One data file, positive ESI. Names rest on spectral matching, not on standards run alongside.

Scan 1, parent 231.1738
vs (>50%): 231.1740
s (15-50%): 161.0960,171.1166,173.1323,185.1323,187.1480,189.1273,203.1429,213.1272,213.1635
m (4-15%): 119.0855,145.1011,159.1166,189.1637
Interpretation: The ion is C16H23O+. (p = 1.00). Elutes at 17.6 min.
Peaks:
  m/z 119.0855 C9H11+ loss of C7H12O
  m/z 145.1011 C11H13+ loss of C5H10O
  m/z 159.1166 C12H15+ loss of C4H8O
  m/z 161.0960 C11H13O+ loss of C5H10
  m/z 171.1166 C13H15+ loss of C3H8O
  m/z 173.1323 C13H17+ loss of C3H6O
  m/z 185.1323 C14H17+ loss of C2H6O
  m/z 187.1480 C14H19+ loss of C2H4O
  m/z 189.1273 C13H17O+ loss of C3H6
  m/z 189.1637 C14H21+ loss of C2H2O
  m/z 203.1429 C14H19O+ loss of C2H4
  m/z 213.1635 C16H21+ loss of H2O
  m/z 231.1740 C16H23O+ (precursor)

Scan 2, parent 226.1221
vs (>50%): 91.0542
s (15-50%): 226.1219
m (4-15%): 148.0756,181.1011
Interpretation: C15H16NO+; most likely C15H15NO as [M+H]+. No structure assigned. (p = 0.99). Elutes at 17.7 min.
Peaks:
  m/z 91.0542 C7H7+ loss of C8H9NO
  m/z 148.0756 C9H10NO+ loss of C6H6
  m/z 181.1011 C14H13+ loss of CH3NO
  m/z 226.1219 C15H16NO+ (precursor)
Ranked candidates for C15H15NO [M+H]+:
  N,N-dibenzylformamide, O=CN(Cc1ccccc1)Cc1ccccc1 35%
  N-Benzyl-2-phenylacetamide, O=C(Cc1ccccc1)NCc1ccccc1 12%
  not listed 53%

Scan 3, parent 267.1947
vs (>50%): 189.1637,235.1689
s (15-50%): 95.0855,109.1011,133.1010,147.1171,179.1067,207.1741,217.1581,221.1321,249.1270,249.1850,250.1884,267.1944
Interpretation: The ion is C16H27O3+. (p = 1.00). Elutes at 17.7 min.
Peaks:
  m/z 95.0855 C7H11+ loss of C9H16O3
  m/z 109.1011 C8H13+ loss of C8H14O3
  m/z 133.1010 C10H13+ loss of C6H14O3
  m/z 147.1171 C11H15+ loss of C5H12O3
  m/z 179.1067 C11H15O2+ loss of C5H12O
  m/z 189.1637 C14H21+ loss of C2H6O3
  m/z 207.1741 C14H23O+ loss of C2H4O2
  m/z 217.1581 C15H21O+ loss of CH6O2
  m/z 235.1689 C15H23O2+ loss of CH4O
  m/z 249.1850 C16H25O2+ loss of H2O
  m/z 267.1944 C16H27O3+ (precursor)

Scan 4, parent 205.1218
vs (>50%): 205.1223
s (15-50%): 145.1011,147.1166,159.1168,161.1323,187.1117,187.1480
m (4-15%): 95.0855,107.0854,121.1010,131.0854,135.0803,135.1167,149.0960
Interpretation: The ion is C13H17O2+. (p = 0.99). Elutes at 17.7 min.
Peaks:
  m/z 95.0855 C7H11+ loss of C6H6O2
  m/z 107.0854 C8H11+ loss of C5H6O2
  m/z 121.1010 C9H13+ loss of C4H4O2
  m/z 131.0854 C10H11+ loss of C3H6O2
  m/z 135.0803 C9H11O+ loss of C4H6O
  m/z 135.1167 C10H15+ loss of C3H2O2
  m/z 145.1011 C11H13+ loss of C2H4O2
  m/z 147.1166 C11H15+ loss of C2H2O2
  m/z 149.0960 C10H13O+ loss of C3H4O
  m/z 159.1168 C12H15+ loss of CH2O2
  m/z 161.1323 C12H17+ loss of CO2
  m/z 187.1117 C13H15O+ loss of H2O
  m/z 205.1223 C13H17O2+ (precursor)

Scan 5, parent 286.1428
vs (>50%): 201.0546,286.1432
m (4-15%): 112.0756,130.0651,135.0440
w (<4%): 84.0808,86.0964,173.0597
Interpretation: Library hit: Piperine; C17H19NO3; [M+H]+; O=C(C=CC=Cc1ccc2c(c1)OCO2)N1CCCCC1. Elutes at 17.8 min.
Peaks:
  m/z 84.0808 C5H10N+ tetrahydropyridinium (piperidine type)
  m/z 86.0964 C5H12N+ (piece *N1CCCCC1)
  m/z 112.0756 C6H10NO+ (piece *C(=O)N1CCCCC1)
  m/z 135.0440 C8H7O2+ loss of C9H13NO
  m/z 173.0597 C11H9O2+ (piece *C=CC=Cc1ccc2c(c1)OCO2)
  m/z 201.0546 C12H9O3+ (piece *C(=O)C=CC=Cc1ccc2c(c1)OCO2)
  m/z 286.1432 C17H20NO3+ (precursor)

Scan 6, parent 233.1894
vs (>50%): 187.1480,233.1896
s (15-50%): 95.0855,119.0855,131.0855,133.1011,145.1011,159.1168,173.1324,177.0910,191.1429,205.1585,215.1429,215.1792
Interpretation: The ion is C16H25O+. (p = 1.00). Elutes at 17.8 min.
Peaks:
  m/z 95.0855 C7H11+ loss of C9H14O
  m/z 119.0855 C9H11+ loss of C7H14O
  m/z 131.0855 C10H11+ loss of C6H14O
  m/z 133.1011 C10H13+ loss of C6H12O
  m/z 145.1011 C11H13+ loss of C5H12O
  m/z 159.1168 C12H15+ loss of C4H10O
  m/z 173.1324 C13H17+ loss of C3H8O
  m/z 187.1480 C14H19+ loss of C2H6O
  m/z 191.1429 C13H19O+ loss of C3H6
  m/z 205.1585 C14H21O+ loss of C2H4
  m/z 215.1792 C16H23+ loss of H2O
  m/z 233.1896 C16H25O+ (precursor)

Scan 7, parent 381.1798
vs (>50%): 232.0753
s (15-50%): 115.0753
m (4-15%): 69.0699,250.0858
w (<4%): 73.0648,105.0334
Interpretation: C22H25N2O4+; most likely C22H21NO4 as [M+NH4]+. No structure assigned. (p = 0.99). Elutes at 17.9 min.
Peaks:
  m/z 69.0699 C5H9+
  m/z 115.0753 C6H11O2+
  m/z 232.0753 C16H10NO+ loss of C6H15NO3
  m/z 250.0858 C16H12NO2+ loss of C6H13NO2
Ranked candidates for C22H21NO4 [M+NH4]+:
  CCC(COC(=O)C(C#N)=C(c1ccccc1)c1ccccc1)CC(=O)O 35%
  N#CC(C(=O)OCCCCCC(=O)O)=C(c1ccccc1)c1ccccc1 (in silico) 13%
  not listed 52%

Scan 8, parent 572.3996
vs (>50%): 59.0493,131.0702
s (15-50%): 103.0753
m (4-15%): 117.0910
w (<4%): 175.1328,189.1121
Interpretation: C27H58NO11+; most likely C27H54O11 as [M+NH4]+. No structure assigned. (p = 0.99). Elutes at 17.9 min.
Peaks:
  m/z 59.0493 C3H7O+
  m/z 103.0753 C5H11O2+
  m/z 117.0910 C6H13O2+
  m/z 131.0702 C6H11O3+
Ranked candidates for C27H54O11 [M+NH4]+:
  CC(O)COC(C)COC(C)COC(C)COC(C)COC(C)COC(C)COC(C)COC(C)C(=O)O (in silico) 10%
  CC(O)COC(C)COC(C)COC(C)C(=O)OC(C)COC(C)COC(C)COC(C)COC(C)CO 8%
  CC(O)COC(C)COC(C)COC(C)COC(C)COC(C)COC(C)COC(C)COCCC(=O)O 7%
  not listed 75%

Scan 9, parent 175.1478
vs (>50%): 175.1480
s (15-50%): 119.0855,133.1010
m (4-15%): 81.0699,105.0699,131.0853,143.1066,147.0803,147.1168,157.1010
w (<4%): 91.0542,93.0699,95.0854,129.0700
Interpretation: The ion is C13H19+. (p = 1.00). Elutes at 17.9 min.
Peaks:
  m/z 81.0699 C6H9+ loss of C7H10
  m/z 91.0542 C7H7+ loss of C6H12
  m/z 93.0699 C7H9+ loss of C6H10
  m/z 95.0854 C7H11+ loss of C6H8
  m/z 105.0699 C8H9+ loss of C5H10
  m/z 119.0855 C9H11+ loss of C4H8
  m/z 131.0853 C10H11+ loss of C3H8
  m/z 133.1010 C10H13+ loss of C3H6
  m/z 147.1168 C11H15+ loss of C2H4
  m/z 175.1480 C13H19+ (precursor)

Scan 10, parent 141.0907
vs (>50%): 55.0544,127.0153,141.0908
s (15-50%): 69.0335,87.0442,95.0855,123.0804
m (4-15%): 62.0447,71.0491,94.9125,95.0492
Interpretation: The ion is C8H13O2+. (p = 1.00). Elutes at 17.9 min.
Peaks:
  m/z 55.0544 C4H7+ loss of C4H6O2
  m/z 69.0335 C4H5O+ loss of C4H8O
  m/z 71.0491 C4H7O+ loss of C4H6O
  m/z 87.0442 C4H7O2+ loss of C4H6
  m/z 95.0492 C6H7O+ loss of C2H6O
  m/z 95.0855 C7H11+ loss of CH2O2
  m/z 123.0804 C8H11O+ loss of H2O
  m/z 141.0908 C8H13O2+ (precursor)

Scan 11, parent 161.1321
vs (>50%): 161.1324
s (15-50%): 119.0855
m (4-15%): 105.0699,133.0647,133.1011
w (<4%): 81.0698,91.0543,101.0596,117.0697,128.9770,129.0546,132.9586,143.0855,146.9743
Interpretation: The ion is C12H17+. (p = 1.00). Elutes at 17.9 min.
Peaks:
  m/z 81.0698 C6H9+ loss of C6H8
  m/z 91.0543 C7H7+ loss of C5H10
  m/z 105.0699 C8H9+ loss of C4H8
  m/z 117.0697 C9H9+ loss of C3H8
  m/z 119.0855 C9H11+ loss of C3H6
  m/z 133.1011 C10H13+ loss of C2H4
  m/z 161.1324 C12H17+ (precursor)
Ranked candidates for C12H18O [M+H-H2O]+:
  1-ethenyl-2-methyl-5-prop-1-en-2-ylcyclohex-2-en-1-ol, C=CC1(O)CC(C(=C)C)CC=C1C 6%
  3-(6,6-dimethyl-2-bicyclo[3.1.1]hept-2-enyl)prop-2-en-1-ol, CC1(C)C2CC=C(C=CCO)C1C2 4%
  not listed 90%

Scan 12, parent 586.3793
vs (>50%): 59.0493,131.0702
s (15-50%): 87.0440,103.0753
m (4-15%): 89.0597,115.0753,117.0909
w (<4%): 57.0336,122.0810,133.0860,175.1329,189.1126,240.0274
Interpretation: C27H56NO12+; most likely C27H52O12 as [M+NH4]+. No structure assigned. (p = 0.95). Elutes at 18.0 min.
Peaks:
  m/z 59.0493 C3H7O+
  m/z 87.0440 C4H7O2+
  m/z 89.0597 C4H9O2+
  m/z 103.0753 C5H11O2+
  m/z 115.0753 C6H11O2+
  m/z 117.0909 C6H13O2+
  m/z 131.0702 C6H11O3+

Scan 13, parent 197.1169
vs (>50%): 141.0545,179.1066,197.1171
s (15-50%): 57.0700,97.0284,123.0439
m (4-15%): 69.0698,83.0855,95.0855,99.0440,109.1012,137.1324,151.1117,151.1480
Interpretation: The ion is C11H17O3+. (p = 1.00). Elutes at 18.0 min.
Peaks:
  m/z 57.0700 C4H9+ loss of C7H8O3
  m/z 69.0698 C5H9+ loss of C6H8O3
  m/z 83.0855 C6H11+ loss of C5H6O3
  m/z 95.0855 C7H11+ loss of C4H6O3
  m/z 97.0284 C5H5O2+ loss of C6H12O
  m/z 99.0440 C5H7O2+ loss of C6H10O
  m/z 109.1012 C8H13+ loss of C3H4O3
  m/z 123.0439 C7H7O2+ loss of C4H10O
  m/z 141.0545 C7H9O3+ loss of C4H8
  m/z 151.1117 C10H15O+ loss of CH2O2
  m/z 179.1066 C11H15O2+ loss of H2O
  m/z 197.1171 C11H17O3+ (precursor)

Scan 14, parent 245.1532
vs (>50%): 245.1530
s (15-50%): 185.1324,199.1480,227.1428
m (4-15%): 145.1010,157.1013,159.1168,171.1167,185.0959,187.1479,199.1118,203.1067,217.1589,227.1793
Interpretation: The ion is C16H21O2+. (p = 1.00). Elutes at 18.1 min.
Peaks:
  m/z 145.1010 C11H13+ loss of C5H8O2
  m/z 157.1013 C12H13+ loss of C4H8O2
  m/z 159.1168 C12H15+ loss of C4H6O2
  m/z 171.1167 C13H15+ loss of C3H6O2
  m/z 185.0959 C13H13O+ loss of C3H8O
  m/z 185.1324 C14H17+ loss of C2H4O2
  m/z 187.1479 C14H19+ loss of C2H2O2
  m/z 199.1118 C14H15O+ loss of C2H6O
  m/z 199.1480 C15H19+ loss of CH2O2
  m/z 203.1067 C13H15O2+ loss of C3H6
  m/z 217.1589 C15H21O+ loss of CO
  m/z 227.1428 C16H19O+ loss of H2O
  m/z 245.1530 C16H21O2+ (precursor)

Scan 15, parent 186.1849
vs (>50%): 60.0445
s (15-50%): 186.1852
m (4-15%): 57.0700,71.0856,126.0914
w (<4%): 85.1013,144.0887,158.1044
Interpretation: C11H24NO+; most likely C11H23NO as [M+H]+. No structure assigned. (p = 0.99). Elutes at 18.1 min.
Peaks:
  m/z 57.0700 C4H9+ loss of C7H15NO
  m/z 60.0445 C2H6NO+ loss of C9H18
  m/z 71.0856 C5H11+ loss of C6H13NO
  m/z 186.1852 C11H24NO+ (precursor)

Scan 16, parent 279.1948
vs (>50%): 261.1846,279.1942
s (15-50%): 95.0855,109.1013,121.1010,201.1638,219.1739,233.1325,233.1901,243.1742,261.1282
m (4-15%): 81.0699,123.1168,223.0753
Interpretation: The ion is C17H27O3+. (p = 0.99). Elutes at 18.1 min.
Peaks:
  m/z 81.0699 C6H9+ loss of C11H18O3
  m/z 95.0855 C7H11+ loss of C10H16O3
  m/z 109.1013 C8H13+ loss of C9H14O3
  m/z 121.1010 C9H13+ loss of C8H14O3
  m/z 123.1168 C9H15+ loss of C8H12O3
  m/z 201.1638 C15H21+ loss of C2H6O3
  m/z 219.1739 C15H23O+ loss of C2H4O2
  m/z 233.1901 C16H25O+ loss of CH2O2
  m/z 243.1742 C17H23O+ loss of 2 H2O
  m/z 261.1846 C17H25O2+ loss of H2O
  m/z 279.1942 C17H27O3+ (precursor)

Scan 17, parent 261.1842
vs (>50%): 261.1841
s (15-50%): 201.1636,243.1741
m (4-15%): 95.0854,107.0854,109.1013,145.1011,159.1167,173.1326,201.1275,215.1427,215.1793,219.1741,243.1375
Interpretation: The ion is C17H25O2+. (p = 0.99). Elutes at 18.1 min.
Peaks:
  m/z 95.0854 C7H11+ loss of C10H14O2
  m/z 107.0854 C8H11+ loss of C9H14O2
  m/z 109.1013 C8H13+ loss of C9H12O2
  m/z 145.1011 C11H13+ loss of C6H12O2
  m/z 159.1167 C12H15+ loss of C5H10O2
  m/z 173.1326 C13H17+ loss of C4H8O2
  m/z 201.1275 C14H17O+ loss of C3H8O
  m/z 201.1636 C15H21+ loss of C2H4O2
  m/z 215.1427 C15H19O+ loss of C2H6O
  m/z 215.1793 C16H23+ loss of CH2O2
  m/z 219.1741 C15H23O+ loss of C2H2O
  m/z 243.1741 C17H23O+ loss of H2O
  m/z 261.1841 C17H25O2+ (precursor)

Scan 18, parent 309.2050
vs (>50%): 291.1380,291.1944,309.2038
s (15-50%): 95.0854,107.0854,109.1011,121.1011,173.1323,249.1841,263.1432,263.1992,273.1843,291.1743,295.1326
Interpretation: The ion is C18H29O4+. (p = 0.99). Elutes at 18.2 min.
Peaks:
  m/z 95.0854 C7H11+
  m/z 107.0854 C8H11+
  m/z 109.1011 C8H13+
  m/z 121.1011 C9H13+ loss of C9H16O4
  m/z 173.1323 C13H17+ loss of C5H12O4
  m/z 249.1841 C16H25O2+ loss of C2H4O2
  m/z 263.1992 C17H27O2+ loss of CH2O2
  m/z 273.1843 C18H25O2+ loss of 2 H2O
  m/z 291.1944 C18H27O3+ loss of H2O
  m/z 309.2038 C18H29O4+ (precursor)

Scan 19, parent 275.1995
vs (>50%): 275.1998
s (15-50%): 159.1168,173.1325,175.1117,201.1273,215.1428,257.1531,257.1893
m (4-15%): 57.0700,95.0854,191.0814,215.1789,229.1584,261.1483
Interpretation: The ion is C18H27O2+. (p = 1.00). Elutes at 18.2 min.
Peaks:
  m/z 57.0700 C4H9+
  m/z 95.0854 C7H11+ loss of C11H16O2
  m/z 159.1168 C12H15+ loss of C6H12O2
  m/z 173.1325 C13H17+ loss of C5H10O2
  m/z 175.1117 C12H15O+ loss of C6H12O
  m/z 201.1273 C14H17O+ loss of C4H10O
  m/z 215.1428 C15H19O+ loss of C3H8O
  m/z 215.1789 C16H23+ loss of C2H4O2
  m/z 229.1584 C16H21O+ loss of C2H6O
  m/z 257.1893 C18H25O+ loss of H2O
  m/z 275.1998 C18H27O2+ (precursor)

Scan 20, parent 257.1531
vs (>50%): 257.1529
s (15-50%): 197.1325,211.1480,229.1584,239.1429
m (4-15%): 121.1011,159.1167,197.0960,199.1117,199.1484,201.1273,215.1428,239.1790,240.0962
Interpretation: The ion is C17H21O2+. (p = 0.99). Elutes at 18.2 min.
Peaks:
  m/z 121.1011 C9H13+ loss of C8H8O2
  m/z 159.1167 C12H15+ loss of C5H6O2
  m/z 197.0960 C14H13O+ loss of C3H8O
  m/z 197.1325 C15H17+ loss of C2H4O2
  m/z 199.1117 C14H15O+ loss of C3H6O
  m/z 199.1484 C15H19+ loss of C2H2O2
  m/z 201.1273 C14H17O+ loss of C3H4O
  m/z 211.1480 C16H19+ loss of CH2O2
  m/z 215.1428 C15H19O+ loss of C2H2O
  m/z 229.1584 C16H21O+ loss of CO
  m/z 239.1429 C17H19O+ loss of H2O
  m/z 257.1529 C17H21O2+ (precursor)

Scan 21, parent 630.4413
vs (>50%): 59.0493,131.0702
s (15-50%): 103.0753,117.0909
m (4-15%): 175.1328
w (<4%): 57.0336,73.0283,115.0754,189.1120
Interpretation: C30H64NO12+; most likely C30H60O12 as [M+NH4]+. No structure assigned. (p = 0.96). Elutes at 18.2 min.
Peaks:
  m/z 59.0493 C3H7O+
  m/z 103.0753 C5H11O2+
  m/z 117.0909 C6H13O2+
  m/z 131.0702 C6H11O3+
  m/z 175.1328 C9H19O3+
Ranked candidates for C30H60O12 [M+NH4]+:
  CC(O)COC(C)COC(C)COC(C)COC(C)COC(C)COC(C)COC(C)COC(C)COC(C)C(=O)O (in silico) 11%
  CC(O)COC(C)COC(C)COC(C)COC(C)COC(C)COC(C)COC(C)COC(C)COCCC(=O)O 4%
  not listed 85%

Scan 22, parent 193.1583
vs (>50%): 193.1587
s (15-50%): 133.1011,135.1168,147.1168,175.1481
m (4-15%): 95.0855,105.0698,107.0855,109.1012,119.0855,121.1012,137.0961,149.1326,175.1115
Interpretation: The ion is C13H21O+. (p = 0.99). Elutes at 18.3 min.
Peaks:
  m/z 95.0855 C7H11+ loss of C6H10O
  m/z 105.0698 C8H9+ loss of C5H12O
  m/z 107.0855 C8H11+ loss of C5H10O
  m/z 109.1012 C8H13+ loss of C5H8O
  m/z 119.0855 C9H11+ loss of C4H10O
  m/z 121.1012 C9H13+ loss of C4H8O
  m/z 133.1011 C10H13+ loss of C3H8O
  m/z 135.1168 C10H15+ loss of C3H6O
  m/z 137.0961 C9H13O+ loss of C4H8
  m/z 147.1168 C11H15+ loss of C2H6O
  m/z 149.1326 C11H17+ loss of C2H4O
  m/z 175.1481 C13H19+ loss of H2O
  m/z 193.1587 C13H21O+ (precursor)

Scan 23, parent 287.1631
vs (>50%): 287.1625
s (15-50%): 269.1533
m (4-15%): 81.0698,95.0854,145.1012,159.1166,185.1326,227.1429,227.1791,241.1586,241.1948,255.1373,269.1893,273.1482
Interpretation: The ion is C18H23O3+. (p = 1.00). Elutes at 18.3 min.
Peaks:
  m/z 81.0698 C6H9+
  m/z 95.0854 C7H11+ loss of C11H12O3
  m/z 145.1012 C11H13+ loss of C7H10O3
  m/z 159.1166 C12H15+ loss of C6H8O3
  m/z 185.1326 C14H17+ loss of C4H6O3
  m/z 227.1429 C16H19O+ loss of C2H4O2
  m/z 241.1586 C17H21O+ loss of CH2O2
  m/z 255.1373 C17H19O2+ loss of CH4O
  m/z 269.1533 C18H21O2+ loss of H2O
  m/z 273.1482 C17H21O3+ loss of CH2
  m/z 287.1625 C18H23O3+ (precursor)

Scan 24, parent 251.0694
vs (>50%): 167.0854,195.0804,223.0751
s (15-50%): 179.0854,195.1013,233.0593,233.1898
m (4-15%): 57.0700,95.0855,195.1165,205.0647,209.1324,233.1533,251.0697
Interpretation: C16H11O3+; most likely C16H10O3 as [M+H]+. No structure assigned. (p = 0.93). Elutes at 18.3 min.
Peaks:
  m/z 167.0854 C13H11+ loss of C3O3
  m/z 179.0854 C14H11+ loss of C2O3
  m/z 195.0804 C14H11O+ loss of C2O2
  m/z 205.0647 C15H9O+ loss of CH2O2
  m/z 223.0751 C15H11O2+ loss of CO
  m/z 233.0593 C16H9O2+ loss of H2O
  m/z 251.0697 C16H11O3+ (precursor)

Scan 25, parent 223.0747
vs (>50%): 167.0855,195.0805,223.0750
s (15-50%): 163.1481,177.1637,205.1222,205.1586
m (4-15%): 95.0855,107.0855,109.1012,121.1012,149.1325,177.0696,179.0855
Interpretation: The ion is C15H11O2+. (p = 1.00). Elutes at 18.3 min.
Peaks:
  m/z 167.0855 C13H11+ loss of C2O2
  m/z 177.0696 C14H9+ loss of CH2O2
  m/z 179.0855 C14H11+ loss of CO2
  m/z 195.0805 C14H11O+ loss of CO
  m/z 223.0750 C15H11O2+ (precursor)

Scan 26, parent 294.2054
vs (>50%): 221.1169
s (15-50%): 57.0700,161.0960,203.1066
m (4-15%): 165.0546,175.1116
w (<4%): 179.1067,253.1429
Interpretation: The ion is C17H28NO3+. Likely class: Benzene and substituted derivatives. (p = 1.00). Elutes at 18.4 min.
Peaks:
  m/z 57.0700 C4H9+
  m/z 161.0960 C11H13O+ loss of C6H15NO2
  m/z 165.0546 C9H9O3+ loss of C8H19N
  m/z 175.1116 C12H15O+ loss of C5H13NO2
  m/z 221.1169 C13H17O3+ loss of C4H11N

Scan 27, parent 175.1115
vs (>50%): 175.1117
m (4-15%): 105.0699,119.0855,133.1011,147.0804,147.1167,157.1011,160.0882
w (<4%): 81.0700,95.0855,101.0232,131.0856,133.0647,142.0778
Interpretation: The ion is C12H15O+. (p = 1.00). Elutes at 18.4 min.
Peaks:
  m/z 81.0700 C6H9+ loss of C6H6O
  m/z 95.0855 C7H11+ loss of C5H4O
  m/z 105.0699 C8H9+ loss of C4H6O
  m/z 119.0855 C9H11+ loss of C3H4O
  m/z 131.0856 C10H11+ loss of C2H4O
  m/z 133.0647 C9H9O+ loss of C3H6
  m/z 133.1011 C10H13+ loss of C2H2O
  m/z 142.0778 C11H10+•
  m/z 147.0804 C10H11O+ loss of C2H4
  m/z 147.1167 C11H15+ loss of CO
  m/z 157.1011 C12H13+ loss of H2O
  m/z 160.0882 C11H12O+•
  m/z 175.1117 C12H15O+ (precursor)

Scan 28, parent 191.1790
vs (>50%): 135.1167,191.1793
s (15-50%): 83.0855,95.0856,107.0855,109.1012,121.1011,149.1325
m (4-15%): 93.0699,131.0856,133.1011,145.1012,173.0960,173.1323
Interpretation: The ion is C14H23+. (p = 1.00). Elutes at 18.4 min.
Peaks:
  m/z 83.0855 C6H11+ loss of C8H12
  m/z 93.0699 C7H9+ loss of C7H14
  m/z 95.0856 C7H11+ loss of C7H12
  m/z 107.0855 C8H11+ loss of C6H12
  m/z 109.1012 C8H13+ loss of C6H10
  m/z 121.1011 C9H13+ loss of C5H10
  m/z 133.1011 C10H13+ loss of C4H10
  m/z 135.1167 C10H15+ loss of C4H8
  m/z 149.1325 C11H17+ loss of C3H6
  m/z 191.1793 C14H23+ (precursor)

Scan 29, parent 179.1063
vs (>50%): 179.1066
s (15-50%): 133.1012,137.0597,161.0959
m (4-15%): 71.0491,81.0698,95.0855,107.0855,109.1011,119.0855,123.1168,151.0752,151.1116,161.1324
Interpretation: The ion is C11H15O2+. (p = 1.00). Elutes at 18.4 min.
Peaks:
  m/z 71.0491 C4H7O+ loss of C7H8O
  m/z 81.0698 C6H9+ loss of C5H6O2
  m/z 95.0855 C7H11+ loss of C4H4O2
  m/z 107.0855 C8H11+ loss of C3H4O2
  m/z 109.1011 C8H13+ loss of C3H2O2
  m/z 119.0855 C9H11+ loss of C2H4O2
  m/z 123.1168 C9H15+ loss of C2O2
  m/z 133.1012 C10H13+ loss of CH2O2
  m/z 137.0597 C8H9O2+ loss of C3H6
  m/z 151.0752 C9H11O2+ loss of C2H4
  m/z 151.1116 C10H15O+ loss of CO
  m/z 161.0959 C11H13O+ loss of H2O
  m/z 179.1066 C11H15O2+ (precursor)

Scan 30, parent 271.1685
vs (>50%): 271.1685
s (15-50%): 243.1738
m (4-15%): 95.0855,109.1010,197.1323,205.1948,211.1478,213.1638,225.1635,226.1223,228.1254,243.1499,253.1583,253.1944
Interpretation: The ion is C18H23O2+. (p = 0.99). Elutes at 18.5 min.
Peaks:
  m/z 95.0855 C7H11+ loss of C11H12O2
  m/z 109.1010 C8H13+ loss of C10H10O2
  m/z 197.1323 C15H17+ loss of C3H6O2
  m/z 211.1478 C16H19+ loss of C2H4O2
  m/z 213.1638 C16H21+ loss of C2H2O2
  m/z 225.1635 C17H21+ loss of CH2O2
  m/z 243.1738 C17H23O+ loss of CO
  m/z 253.1583 C18H21O+ loss of H2O
  m/z 271.1685 C18H23O2+ (precursor)

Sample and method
Mass spectrometer: Q Exactive HF
Study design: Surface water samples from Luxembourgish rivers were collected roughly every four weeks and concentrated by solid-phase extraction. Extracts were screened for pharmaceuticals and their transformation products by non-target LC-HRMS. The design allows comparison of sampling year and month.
Setting: river, Luxembourg monitoring
Extract: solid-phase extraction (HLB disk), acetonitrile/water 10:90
Method: LC-HRMS Q Exactive HF, positive mode
Material: river surface water
Project: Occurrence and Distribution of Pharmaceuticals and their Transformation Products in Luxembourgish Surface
